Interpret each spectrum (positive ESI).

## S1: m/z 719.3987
m/z 407.3301|1.00 C29H43O+,205.1583|0.92 C14H21O+,127.0390|0.69 C6H7O3+,435.3245|0.65 C30H43O2+,105.0183|0.63 C3H5O4+,201.1635|0.62 C15H21+,85.0290|0.56 C4H5O2+,189.1636|0.34 C14H21+,145.0494|0.32 C6H9O4+,109.0286|0.25 C6H5O2+.
Interpretation: Composition C39H59O12+; not identified further. (p = 0.93). Eluted at 372 s.

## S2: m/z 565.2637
m/z 299.1999|1.00 C20H27O2+,203.1063|0.28 C13H15O2+,317.2100|0.27 C20H29O3+,215.1056|0.18 C14H15O2+,243.1377|0.14 C16H19O2+,257.1537|0.10 C17H21O2+,281.1898|0.10 C20H25O+,127.0386|0.09 C6H7O3+,271.2034|0.07,221.1174|0.07 C13H17O3+.
Interpretation: Likely formula C29H40O11 ([M+H]+, ion C29H41O11+). Class: Prenol lipids. (p = 0.95). Eluted at 375 s.

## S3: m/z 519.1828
m/z 519.1820|1.00 C24H32NaO11+ (precursor),475.1929|0.21 C23H32NaO9+ loss of CO2,253.1195|0.14 C15H18NaO2+,289.0522|0.13 C9H14NaO9+,231.1382|0.05 C15H19O2+,299.0621|0.04,271.1294|0.03 C15H20NaO3+,245.0618|0.02 C8H14NaO7+,163.0381|0.02 C9H7O3+,433.1833|0.02 C21H30NaO8+ loss of C3H2O3.
Interpretation: Likely formula C24H32O11 ([M+Na]+, ion C24H32NaO11+). Class: Prenol lipids. (p = 0.94). Eluted at 365 s.

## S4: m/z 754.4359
m/z 201.1635|1.00 C15H21+,407.3300|0.86 C29H43O+,205.1585|0.84 C14H21O+,425.3407|0.82 C29H45O2+,453.3358|0.58 C30H45O3+,187.1478|0.38 C14H19+,471.3466|0.34 C30H47O4+,189.1636|0.26 C14H21+,207.1742|0.23 C14H23O+,223.1690|0.23 C14H23O2+.
Interpretation: Likely formula C39H60O13 ([M+NH4]+, ion C39H64NO13+). Class: Prenol lipids. (p = 0.99). Eluted at 371 s.

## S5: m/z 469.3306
m/z 469.3311|1.00 C30H45O4+ (precursor),201.1633|0.80 C15H21+,423.3249|0.77,405.3145|0.65 C29H41O+ loss of CH2O2 + H2O,205.1585|0.64 C14H21O+,451.3203|0.57 C30H43O3+ loss of H2O,219.1737|0.54 C15H23O+,187.1478|0.48 C14H19+,119.0856|0.37 C9H11+,199.1478|0.35 C15H19+.
Interpretation: Level 3: related to the [M+H]+ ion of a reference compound, C=C(C)C1CCC2(C(=O)O)CCC3(C)C(CCC4C5(C)CCC(=O)C(C)(C)C5C(O)CC43C)C12, with -H2 (-2.0157 Da). So [M+H]+ of C30H44O4. Treat the relationship as a lead only. Eluted at 358 s.

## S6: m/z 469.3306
m/z 469.3315|1.00 C30H45O4+ (precursor),201.1633|0.97 C15H21+,405.3145|0.73 C29H41O+ loss of CH2O2 + H2O,187.1478|0.72 C14H19+,205.1585|0.65 C14H21O+,423.3251|0.53,451.3181|0.52 C30H43O3+ loss of H2O,199.1475|0.44 C15H19+,451.0981|0.39,175.1481|0.35 C13H19+.
Interpretation: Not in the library, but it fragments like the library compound (C=C(C)C1CCC2(C(=O)O)CCC3(C)C(CCC4C5(C)CCC(=O)C(C)(C)C5C(O)CC43C)C12) offset by -2.0157 = -H2. Likely C30H44O4, observed as [M+H]+. The scaffold is a hypothesis. Eluted at 359 s.

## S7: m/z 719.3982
m/z 205.1582|1.00 C14H21O+,201.1634|0.74 C15H21+,407.3299|0.69 C29H43O+,127.0389|0.60 C6H7O3+,203.1791|0.54 C15H23+,189.1634|0.44 C14H21+,719.3970|0.41 C39H59O12+ (precursor),85.0288|0.36 C4H5O2+,105.0185|0.35 C3H5O4+,435.3239|0.34 C30H43O2+.
Interpretation: Composition C39H59O12+; not identified further. (p = 0.93). Eluted at 368 s.

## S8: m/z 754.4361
m/z 205.1582|1.00 C14H21O+,407.3298|0.59 C29H43O+,201.1636|0.53 C15H21+,425.3402|0.39 C29H45O2+,203.1786|0.37 C15H23+,189.1634|0.33 C14H21+,453.3348|0.30 C30H45O3+,187.1475|0.23 C14H19+,223.1697|0.21 C14H23O2+,443.3512|0.19 C29H47O3+.
Interpretation: Likely formula C39H60O13 ([M+NH4]+, ion C39H64NO13+). Class: Prenol lipids. (p = 0.98). Eluted at 375 s.

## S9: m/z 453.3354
m/z 205.1584|1.00 C14H21O+,201.1635|0.69 C15H21+,453.3360|0.63 C30H45O3+ (precursor),189.1636|0.60 C14H21+,407.3300|0.59 C29H43O+ loss of CH2O2,203.1792|0.33 C15H23+,187.1478|0.28 C14H19+,435.3253|0.22 C30H43O2+ loss of H2O,177.1634|0.19 C13H21+,163.1116|0.18 C11H15O+.
Interpretation: Composition C30H45O3+; not identified further. Class: Prenol lipids. (p = 1.00). Eluted at 368 s.

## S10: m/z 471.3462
m/z 205.1585|1.00 C14H21O+,201.1638|0.60 C15H21+,407.3297|0.59 C29H43O+ loss of CH2O2 + H2O,425.3402|0.44 C29H45O2+ loss of CH2O2,453.3353|0.33 C30H45O3+ loss of H2O,187.1483|0.30 C14H19+,471.3466|0.29 C30H47O4+ (precursor),219.1744|0.24 C15H23O+,189.1639|0.24 C14H21+,309.2039|0.18.
Interpretation: Composition C30H47O4+; not identified further. Class: Prenol lipids. (p = 1.00). Eluted at 363 s.

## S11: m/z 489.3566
m/z 201.1635|1.00 C15H21+,205.1585|0.84 C14H21O+,407.3300|0.58 C29H43O+ loss of CH6O4,189.1635|0.44 C14H21+,425.3407|0.38 C29H45O2+ loss of CH2O2 + H2O,453.3353|0.37,187.1480|0.34 C14H19+,207.1742|0.21 C14H23O+,147.1165|0.20 C11H15+,219.1743|0.20 C15H23O+.
Interpretation: Level 3: C30H48O5 | [M+H]+ | euscaphic acid or isomer | CC1CCC2(C(=O)O)CCC3(C)C(=CCC4C5(C)CC(O)C(O)C(C)(C)C5CCC43C)C2C1(C)O Alternative with the same formula: uncaric acid (CC1CCC2(C(=O)O)CCC3(C)C(=CCC4C5(C)CCC(O)C(C)(C)C5C(O)CC43C)C2C1(C)O). Class: Lipids and lipid-like molecules / Prenol lipids. Eluted at 373 s.

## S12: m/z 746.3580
m/z 301.2155|1.00 C20H29O2+,205.1219|0.73 C13H17O2+,127.0389|0.52 C6H7O3+,105.0184|0.38 C3H5O4+,85.0288|0.35 C4H5O2+,165.0907|0.32 C10H13O2+,145.0493|0.26 C6H9O4+,231.0494|0.23 C9H11O7+,109.0285|0.15 C6H5O2+,217.1221|0.10 C14H17O2+.
Interpretation: Likely formula C35H52O16 ([M+NH4]+, ion C35H56NO16+). Class: Prenol lipids. (p = 0.99). Eluted at 364 s.

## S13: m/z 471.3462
m/z 205.1584|1.00 C14H21O+,201.1635|0.96 C15H21+,407.3300|0.56 C29H43O+ loss of CH2O2 + H2O,425.3410|0.44 C29H45O2+ loss of CH2O2,187.1478|0.34 C14H19+,207.1741|0.23 C14H23O+,219.1741|0.21 C15H23O+,471.3461|0.19 C30H47O4+ (precursor),147.1167|0.15 C11H15+,189.1634|0.14 C14H21+.
Interpretation: Composition C30H47O4+; not identified further. Class: Prenol lipids. (p = 1.00). Eluted at 370 s.

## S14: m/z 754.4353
m/z 205.1585|1.00 C14H21O+,407.3296|0.66 C29H43O+,201.1637|0.47 C15H21+,203.1791|0.41 C15H23+,425.3404|0.37 C29H45O2+,127.0388|0.36 C6H7O3+,453.3357|0.35 C30H45O3+,189.1633|0.25 C14H21+,435.3256|0.23 C30H43O2+,85.0289|0.22 C4H5O2+.
Interpretation: Likely formula C39H60O13 ([M+NH4]+, ion C39H64NO13+). Class: Prenol lipids. (p = 0.99). Eluted at 369 s.

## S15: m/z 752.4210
m/z 423.3249|1.00 C29H43O2+,469.3304|0.49 C30H45O4+,201.1634|0.44 C15H21+,221.1531|0.41 C14H21O2+,191.1426|0.37 C13H19O+,247.1688|0.35 C16H23O2+,451.3199|0.35 C30H43O3+,405.3146|0.29 C29H41O+,441.3352|0.26 C29H45O3+,187.1478|0.25 C14H19+.
Interpretation: Likely formula C39H58O13 ([M+NH4]+, ion C39H62NO13+). (p = 0.97). Eluted at 367 s.

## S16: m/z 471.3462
m/z 205.1581|1.00 C14H21O+,201.1631|0.62 C15H21+,407.3306|0.52 C29H43O+ loss of CH2O2 + H2O,435.3267|0.39 C30H43O2+ loss of 2 H2O,471.3465|0.39 C30H47O4+ (precursor),425.3401|0.35 C29H45O2+ loss of CH2O2,187.1481|0.33 C14H19+,453.3359|0.31 C30H45O3+ loss of H2O,189.1641|0.30 C14H21+,203.1788|0.29 C15H23+.
Interpretation: Composition C30H47O4+; not identified further. Class: Prenol lipids. (p = 1.00). Eluted at 375 s.

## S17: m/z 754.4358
m/z 205.1584|1.00 C14H21O+,407.3302|0.97 C29H43O+,201.1635|0.84 C15H21+,425.3406|0.70 C29H45O2+,453.3354|0.60 C30H45O3+,189.1634|0.37 C14H21+,127.0389|0.30 C6H7O3+,435.3248|0.25 C30H43O2+,187.1478|0.25 C14H19+,471.3459|0.23 C30H47O4+.
Interpretation: Likely formula C39H60O13 ([M+NH4]+, ion C39H64NO13+). Class: Prenol lipids. (p = 1.00). Eluted at 373 s.

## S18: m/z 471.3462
m/z 205.1584|1.00 C14H21O+,201.1635|0.91 C15H21+,407.3304|0.40 C29H43O+ loss of CH2O2 + H2O,187.1479|0.26 C14H19+,425.3408|0.24 C29H45O2+ loss of CH2O2,147.1166|0.20 C11H15+,219.1740|0.16 C15H23O+,189.1635|0.15 C14H21+,207.1741|0.13 C14H23O+,177.1635|0.12 C13H21+.
Interpretation: Composition C30H47O4+; not identified further. Class: Prenol lipids. (p = 1.00). Eluted at 373 s.

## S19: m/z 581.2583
m/z 333.2054|1.00 C20H29O4+,315.1950|0.89 C20H27O3+,563.2480|0.11 C29H39O11+ loss of H2O,123.1169|0.06 C9H15+,85.0288|0.04,287.1645|0.04.
Interpretation: Likely formula C29H40O12 ([M+H]+, ion C29H41O12+). (p = 0.84). Eluted at 374 s.

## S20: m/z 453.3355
m/z 201.1635|1.00 C15H21+,453.3359|0.83 C30H45O3+ (precursor),189.1635|0.83 C14H21+,205.1584|0.65 C14H21O+,407.3303|0.64 C29H43O+ loss of CH2O2,187.1478|0.43 C14H19+,435.3251|0.20 C30H43O2+ loss of H2O,159.1166|0.20 C12H15+,119.0856|0.19 C9H11+,203.1791|0.18 C15H23+.
Interpretation: Composition C30H45O3+; not identified further. Class: Prenol lipids. (p = 1.00). Eluted at 372 s.

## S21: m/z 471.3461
m/z 205.1585|1.00 C14H21O+,201.1635|0.88 C15H21+,407.3304|0.51 C29H43O+ loss of CH2O2 + H2O,187.1480|0.39 C14H19+,189.1629|0.25 C14H21+,219.1736|0.22 C15H23O+,203.1795|0.19 C15H23+,425.3432|0.19,147.1170|0.19 C11H15+,471.3464|0.17 C30H47O4+ (precursor).
Interpretation: Composition C30H47O4+; not identified further. Class: Prenol lipids. (p = 1.00). Eluted at 374 s.

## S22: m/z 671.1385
m/z 491.0971|1.00 C26H19O10+ loss of C9H8O4,163.0388|0.76 C9H7O3+,313.0704|0.63 C17H13O6+,295.0596|0.46 C17H11O5+,509.3233|0.42,267.0647|0.31 C16H11O4+,333.2044|0.28,311.0546|0.24 C17H11O6+,561.1110|0.23,293.0440|0.18 C17H9O5+.
Interpretation: Likely formula C35H26O14 ([M+H]+, ion C35H27O14+). (p = 0.94). Eluted at 370 s.

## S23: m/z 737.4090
m/z 205.1584|1.00 C14H21O+,201.1635|0.65 C15H21+,407.3303|0.56 C29H43O+,203.1792|0.46 C15H23+,223.1689|0.44 C14H23O2+,187.1479|0.42 C14H19+,453.3361|0.39 C30H45O3+,189.1636|0.32 C14H21+,247.1687|0.31 C16H23O2+,425.3408|0.27 C29H45O2+.
Interpretation: Likely formula C39H60O13 ([M+H]+, ion C39H61O13+). (p = 0.97). Eluted at 367 s.

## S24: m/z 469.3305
m/z 205.1582|1.00 C14H21O+,451.3196|0.83 C30H43O3+ loss of H2O,469.3301|0.82 C30H45O4+ (precursor),201.1633|0.68 C15H21+,405.3150|0.65 C29H41O+ loss of CH2O2 + H2O,187.1479|0.64 C14H19+,199.1476|0.46 C15H19+,223.1687|0.40 C14H23O2+,423.3273|0.40 C29H43O2+ loss of CH2O2,419.2037|0.37.
Interpretation: Composition C30H45O4+; not identified further. Class: Prenol lipids. Possibly formed in the source. (p = 1.00). Eluted at 373 s.

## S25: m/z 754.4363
m/z 201.1634|1.00 C15H21+,205.1585|0.87 C14H21O+,407.3295|0.78 C29H43O+,425.3408|0.76 C29H45O2+,453.3365|0.72 C30H45O3+,187.1475|0.36 C14H19+,471.3463|0.30 C30H47O4+,223.1694|0.28 C14H23O2+,127.0390|0.26 C6H7O3+,85.0287|0.23 C4H5O2+.
Interpretation: Likely formula C39H60O13 ([M+NH4]+, ion C39H64NO13+). Class: Prenol lipids. (p = 0.98). Eluted at 370 s.

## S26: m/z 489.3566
m/z 453.3357|1.00 C30H45O3+ loss of 2 H2O,425.3417|0.67 C29H45O2+ loss of CH2O2 + H2O,407.3297|0.57 C29H43O+ loss of CH6O4,489.3565|0.49 C30H49O5+ (precursor),205.1584|0.42 C14H21O+,443.3526|0.40 C29H47O3+ loss of CH2O2,471.3450|0.39 C30H47O4+ loss of H2O,435.3251|0.30 C30H43O2+ loss of 3 H2O,201.1638|0.29 C15H21+,187.1474|0.21 C14H19+.
Interpretation: Composition C30H49O5+; not identified further. Class: Prenol lipids. (p = 1.00). Eluted at 359 s.

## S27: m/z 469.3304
m/z 201.1635|1.00 C15H21+,191.1428|0.75 C13H19O+,423.3249|0.58 C29H43O2+ loss of CH2O2,469.3302|0.46 C30H45O4+ (precursor),221.1533|0.43 C14H21O2+,187.1480|0.35 C14H19+,203.1791|0.34 C15H23+,247.1689|0.34 C16H23O2+,405.3146|0.34,205.1585|0.26 C14H21O+.
Interpretation: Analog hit: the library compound | C=C(C)C1CCC2(C(=O)O)CCC3(C)C(CCC4C5(C)CCC(=O)C(C)(C)C5C(O)CC43C)C12 | [M+H-H2O]+ | delta +15.9949 | +O. That gives C30H45O4+. The scaffold is a hypothesis. Eluted at 367 s.

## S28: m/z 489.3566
m/z 201.1635|1.00 C15H21+,205.1586|0.82 C14H21O+,407.3305|0.47 C29H43O+ loss of CH6O4,187.1481|0.33 C14H19+,425.3405|0.31 C29H45O2+ loss of CH2O2 + H2O,453.3352|0.30 C30H45O3+ loss of 2 H2O,147.1167|0.23 C11H15+,189.1636|0.23 C14H21+,219.1741|0.20 C15H23O+,207.1736|0.16 C14H23O+.
Interpretation: Composition C30H49O5+; not identified further. Class: Prenol lipids. (p = 1.00). Eluted at 372 s.

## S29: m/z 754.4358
m/z 205.1584|1.00 C14H21O+,425.3402|0.95 C29H45O2+,407.3301|0.80 C29H43O+,453.3355|0.60 C30H45O3+,201.1634|0.55 C15H21+,443.3501|0.40 C29H47O3+,189.1636|0.31 C14H21+,187.1481|0.30 C14H19+,471.3471|0.29 C30H47O4+,127.0391|0.25 C6H7O3+.
Interpretation: Likely formula C39H60O13 ([M+NH4]+, ion C39H64NO13+). Class: Prenol lipids. (p = 0.99). Eluted at 374 s.

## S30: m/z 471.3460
m/z 205.1584|1.00 C14H21O+,201.1635|0.58 C15H21+,407.3300|0.47 C29H43O+ loss of CH2O2 + H2O,203.1792|0.28 C15H23+,187.1479|0.24 C14H19+,425.3409|0.24 C29H45O2+ loss of CH2O2,189.1636|0.21 C14H21+,219.1742|0.17 C15H23O+,471.3456|0.15 C30H47O4+ (precursor),177.1636|0.15 C13H21+.
Interpretation: Composition C30H47O4+; not identified further. Class: Prenol lipids. (p = 1.00). Eluted at 368 s.

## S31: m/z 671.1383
m/z 491.0963|1.00 C26H19O10+ loss of C9H8O4,163.0387|0.50 C9H7O3+,295.0593|0.34 C17H11O5+,313.0684|0.32,267.0649|0.23 C16H11O4+,269.0808|0.19 C16H13O4+,311.0536|0.17 C17H11O6+,293.0438|0.15 C17H9O5+,369.0619|0.15 C19H13O8+,283.0605|0.13 C16H11O5+.
Interpretation: Likely formula C35H26O14 ([M+H]+, ion C35H27O14+). (p = 0.94). Eluted at 361 s.

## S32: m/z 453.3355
m/z 201.1634|1.00 C15H21+,453.3358|0.88 C30H45O3+ (precursor),189.1635|0.86 C14H21+,205.1584|0.65 C14H21O+,407.3301|0.63 C29H43O+ loss of CH2O2,187.1478|0.37 C14H19+,435.3248|0.21 C30H43O2+ loss of H2O,203.1793|0.20 C15H23+,147.1166|0.18 C11H15+,215.1791|0.15 C16H23+.
Interpretation: Composition C30H45O3+; not identified further. Class: Prenol lipids. (p = 1.00). Eluted at 373 s.

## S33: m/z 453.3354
m/z 453.3368|1.00 C30H45O3+ (precursor),205.1584|0.98 C14H21O+,407.3296|0.90 C29H43O+ loss of CH2O2,201.1632|0.86 C15H21+,189.1635|0.60 C14H21+,187.1480|0.48 C14H19+,435.3271|0.34 C30H43O2+ loss of H2O,203.1798|0.33 C15H23+,215.1796|0.26 C16H23+,177.1632|0.24 C13H21+.
Interpretation: Composition C30H45O3+; not identified further. Class: Prenol lipids. (p = 1.00). Eluted at 374 s.

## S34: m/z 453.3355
m/z 205.1583|1.00 C14H21O+,453.3361|0.86 C30H45O3+ (precursor),201.1630|0.75 C15H21+,407.3306|0.53 C29H43O+ loss of CH2O2,189.1636|0.52 C14H21+,203.1788|0.36 C15H23+,435.3252|0.32 C30H43O2+ loss of H2O,187.1475|0.31 C14H19+,95.0858|0.19 C7H11+,177.1626|0.19 C13H21+.
Interpretation: Composition C30H45O3+; not identified further. Class: Prenol lipids. (p = 1.00). Eluted at 369 s.

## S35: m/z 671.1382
m/z 163.0387|1.00 C9H7O3+,491.0962|0.93 C26H19O10+ loss of C9H8O4,313.0708|0.41 C17H13O6+,295.0596|0.37 C17H11O5+,267.0635|0.21 C16H11O4+,249.0553|0.20 C16H9O3+,311.0547|0.18 C17H11O6+,137.0232|0.18 C7H5O3+,293.0435|0.17 C17H9O5+,561.1151|0.17 C33H21O9+ loss of C2H6O5.
Interpretation: Likely formula C35H26O14 ([M+H]+, ion C35H27O14+). (p = 0.97). Eluted at 365 s.

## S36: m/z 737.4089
m/z 205.1584|1.00 C14H21O+,407.3314|0.77 C29H43O+,201.1633|0.46 C15H21+,453.3349|0.38 C30H45O3+,203.1791|0.38 C15H23+,425.3406|0.36 C29H45O2+,435.3246|0.23 C30H43O2+,219.1744|0.23 C15H23O+,187.1484|0.20 C14H19+,409.3464|0.20 C29H45O+.
Interpretation: Likely formula C39H60O13 ([M+H]+, ion C39H61O13+). (p = 0.96). Eluted at 369 s.

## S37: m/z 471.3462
m/z 205.1584|1.00 C14H21O+,201.1635|0.94 C15H21+,407.3299|0.41 C29H43O+ loss of CH2O2 + H2O,187.1479|0.37 C14H19+,425.3410|0.24 C29H45O2+ loss of CH2O2,147.1166|0.22 C11H15+,219.1741|0.18 C15H23O+,207.1739|0.16 C14H23O+,189.1634|0.14 C14H21+,177.1638|0.11 C13H21+.
Interpretation: Composition C30H47O4+; not identified further. Class: Prenol lipids. (p = 1.00). Eluted at 371 s.

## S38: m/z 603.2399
m/z 603.2401|1.00 C29H40NaO12+ (precursor),559.2512|0.40 C28H40NaO10+ loss of CO2,355.1878|0.11 C20H28NaO4+,271.0419|0.05 C9H12NaO8+,551.3619|0.04,517.2366|0.04,513.3339|0.03,541.2449|0.03,461.1048|0.03 C20H22NaO11+ loss of C9H18O,430.1092|0.03.
Interpretation: Likely formula C29H40O12 ([M+Na]+, ion C29H40NaO12+). (p = 0.92). Eluted at 359 s.

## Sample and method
Organism or sample type: Thymus praecox
MS platform: Orbitrap Fusion
Material: stem
Setting: botanical garden, adult live plants
Study: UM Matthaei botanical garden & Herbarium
Keywords: Plant peptides
